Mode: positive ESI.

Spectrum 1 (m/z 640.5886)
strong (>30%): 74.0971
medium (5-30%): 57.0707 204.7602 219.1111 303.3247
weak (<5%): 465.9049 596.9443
Ion formula C39H78NO5+; adduct and structure open. (p = 0.92). Retention 14.5 min.
Peaks: 57.0707 C4H9+

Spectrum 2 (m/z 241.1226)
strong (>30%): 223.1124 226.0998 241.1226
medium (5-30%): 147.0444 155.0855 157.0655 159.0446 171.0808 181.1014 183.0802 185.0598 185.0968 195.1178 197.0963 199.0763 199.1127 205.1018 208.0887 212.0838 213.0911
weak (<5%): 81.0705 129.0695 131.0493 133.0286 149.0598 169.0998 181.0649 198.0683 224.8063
Ion formula C16H17O2+; adduct and structure open. (p = 1.00). Retention 14.6 min.
Peaks: 81.0705 C6H9+ | 129.0695 C10H9+ | 131.0493 C9H7O+ | 133.0286 C8H5O2+ | 147.0444 C9H7O2+ | 149.0598 C9H9O2+ | 155.0855 C12H11+ | 157.0655 C11H9O+ | 159.0446 C10H7O2+ | 171.0808 C12H11O+ | 181.0649 C13H9O+ | 181.1014 C14H13+ | 183.0802 C13H11O+ | 185.0598 C12H9O2+ | 185.0968 C13H13O+ | 195.1178 C15H15+ | 197.0963 C14H13O+ | 199.0763 C13H11O2+ | 199.1127 C14H15O+ | 205.1018 C16H13+ | 208.0887 C15H12O+• | 212.0838 C14H12O2+• | 213.0911 C14H13O2+ | 223.1124 C16H15O+ | 226.0998 C15H14O2+• | 241.1226 precursor

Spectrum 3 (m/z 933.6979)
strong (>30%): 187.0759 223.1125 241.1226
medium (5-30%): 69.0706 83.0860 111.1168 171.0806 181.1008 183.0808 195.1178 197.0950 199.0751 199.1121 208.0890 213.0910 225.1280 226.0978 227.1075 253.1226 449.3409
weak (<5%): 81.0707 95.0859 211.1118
Ion formula C62H93O6+; adduct and structure open. Likely class: Prenol lipids. (p = 0.92). Retention 14.6 min.
Peaks: 69.0706 C5H9+ | 81.0707 C6H9+ | 83.0860 C6H11+ | 95.0859 C7H11+ | 111.1168 C8H15+ | 171.0806 C12H11O+ | 183.0808 C13H11O+ | 187.0759 C12H11O2+ | 195.1178 C15H15+ | 199.0751 C13H11O2+ | 199.1121 C14H15O+ | 211.1118 C15H15O+ | 213.0910 C14H13O2+ | 223.1125 C16H15O+ | 225.1280 C16H17O+ | 227.1075 C15H15O2+ | 241.1226 C16H17O2+ | 253.1226 C17H17O2+
Ranked candidates for C31H46O3 [2M+H]+: Phytonadione epoxide, (E,2S,3R)-, CC(=CCC12OC1(C)C(=O)c1ccccc1C2=O)CCCC(C)CCCC(C)CCCC(C)C (23%) | CC(=CCC1=C(C)C(=O)c2ccccc2C1=O)CC(O)CC(C)CCCC(C)CCCC(C)C (19%) | not listed (58%)

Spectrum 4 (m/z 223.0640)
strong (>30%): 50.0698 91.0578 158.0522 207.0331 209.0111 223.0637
Unassigned. Retention 14.7 min.

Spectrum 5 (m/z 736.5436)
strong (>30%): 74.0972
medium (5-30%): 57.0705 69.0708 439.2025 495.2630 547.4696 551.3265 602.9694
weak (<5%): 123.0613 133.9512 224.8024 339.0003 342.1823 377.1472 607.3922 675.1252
Not annotated. Retention 14.9 min.

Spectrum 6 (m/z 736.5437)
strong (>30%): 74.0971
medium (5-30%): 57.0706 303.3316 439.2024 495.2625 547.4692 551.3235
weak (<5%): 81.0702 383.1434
Unknown. Retention 15.0 min.

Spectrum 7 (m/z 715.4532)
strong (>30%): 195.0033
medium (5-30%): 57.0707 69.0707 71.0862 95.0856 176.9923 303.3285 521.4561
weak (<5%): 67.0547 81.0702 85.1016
Tentative composition C36H69NaO10P+. Retention 15.2 min.
Peaks: 57.0707 C4H9+ | 67.0547 C5H7+ | 69.0707 C5H9+ | 71.0862 C5H11+ | 81.0702 C6H9+ | 85.1016 C6H13+ | 95.0856 C7H11+ | 176.9923 C3H7NaO5P+ | 195.0033 C3H9NaO6P+ | 521.4561 C31H62NaO4+

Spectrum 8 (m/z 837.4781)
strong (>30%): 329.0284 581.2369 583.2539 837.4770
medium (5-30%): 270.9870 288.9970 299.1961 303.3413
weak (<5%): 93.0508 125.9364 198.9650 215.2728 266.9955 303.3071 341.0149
Not annotated. Retention 15.2 min.

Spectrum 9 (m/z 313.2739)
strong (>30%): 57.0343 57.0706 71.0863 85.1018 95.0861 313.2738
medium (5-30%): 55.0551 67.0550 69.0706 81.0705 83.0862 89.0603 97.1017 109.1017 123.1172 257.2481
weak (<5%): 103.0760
Ion formula C19H37O3+; adduct and structure open. Possibly formed in the source. (p = 1.00). Retention 15.2 min.
Peaks: 55.0551 C4H7+ | 57.0343 C3H5O+ | 57.0706 C4H9+ | 67.0550 C5H7+ | 69.0706 C5H9+ | 71.0863 C5H11+ | 81.0705 C6H9+ | 83.0862 C6H11+ | 85.1018 C6H13+ | 95.0861 C7H11+ | 97.1017 C7H13+ | 103.0760 C5H11O2+ | 109.1017 C8H13+ | 123.1172 C9H15+ | 257.2481 C16H33O2+ | 313.2738 precursor

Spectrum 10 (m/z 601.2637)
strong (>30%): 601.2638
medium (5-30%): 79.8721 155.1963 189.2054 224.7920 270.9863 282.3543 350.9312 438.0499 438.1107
Not annotated. Retention 15.2 min.

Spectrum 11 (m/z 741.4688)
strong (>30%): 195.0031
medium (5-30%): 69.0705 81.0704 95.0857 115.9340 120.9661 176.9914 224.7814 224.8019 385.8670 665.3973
Ion C38H71NaO10P+, likely [M+Na]+ of C38H71O10P; structure open. (p = 0.96). Retention 15.3 min.
Peaks: 69.0705 C5H9+ | 81.0704 C6H9+ | 95.0857 C7H11+ | 195.0031 C3H9NaO6P+

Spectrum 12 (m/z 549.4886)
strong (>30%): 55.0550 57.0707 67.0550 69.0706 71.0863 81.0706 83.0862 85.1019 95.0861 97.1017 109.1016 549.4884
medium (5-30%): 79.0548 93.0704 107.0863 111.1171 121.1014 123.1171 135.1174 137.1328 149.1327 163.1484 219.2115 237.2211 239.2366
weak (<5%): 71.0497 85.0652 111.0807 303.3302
Ion C35H65O4+, likely [M+H-H2O]+ of C35H66O5; structure open. (p = 0.97). Retention 15.3 min.
Peaks: 55.0550 C4H7+ | 57.0707 C4H9+ | 67.0550 C5H7+ | 69.0706 C5H9+ | 71.0497 C4H7O+ | 71.0863 C5H11+ | 79.0548 C6H7+ | 81.0706 C6H9+ | 83.0862 C6H11+ | 85.0652 C5H9O+ | 85.1019 C6H13+ | 93.0704 C7H9+ | 95.0861 C7H11+ | 97.1017 C7H13+ | 107.0863 C8H11+ | 109.1016 C8H13+ | 111.0807 C7H11O+ | 111.1171 C8H15+ | 121.1014 C9H13+ | 123.1171 C9H15+ | 135.1174 C10H15+ | 137.1328 C10H17+ | 149.1327 C11H17+ | 163.1484 C12H19+ | 219.2115 C16H27+ | 549.4884 precursor

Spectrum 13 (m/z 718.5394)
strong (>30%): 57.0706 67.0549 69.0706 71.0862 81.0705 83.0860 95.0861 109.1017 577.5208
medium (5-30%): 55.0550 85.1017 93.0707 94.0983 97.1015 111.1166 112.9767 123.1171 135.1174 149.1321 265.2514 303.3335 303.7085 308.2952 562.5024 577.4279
phosphatidylethanolamine; PE 34:1; C39H76NO8P; [M+H]+. Retention 15.3 min.
Peaks: 55.0550 C4H7+ | 57.0706 C4H9+ | 67.0549 C5H7+ | 69.0706 C5H9+ | 71.0862 C5H11+ | 81.0705 C6H9+ | 83.0860 C6H11+ | 85.1017 C6H13+ | 93.0707 C7H9+ | 95.0861 C7H11+ | 97.1015 C7H13+ | 109.1017 C8H13+ | 111.1166 C8H15+ | 123.1171 C9H15+ | 135.1174 C10H15+ | 149.1321 C11H17+ | 308.2952 C20H38NO+ | 577.5208 C37H69O4+

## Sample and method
Sample origin: Synechococcus elongatus
MS platform: Q Exactive HF
Sample: treatment: CutA protein flow injection; genotype: cutA knockout; extract: 80% methanol
Title: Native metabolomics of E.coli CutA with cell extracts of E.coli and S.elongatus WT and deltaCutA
Tags: CutA, native metabolomics
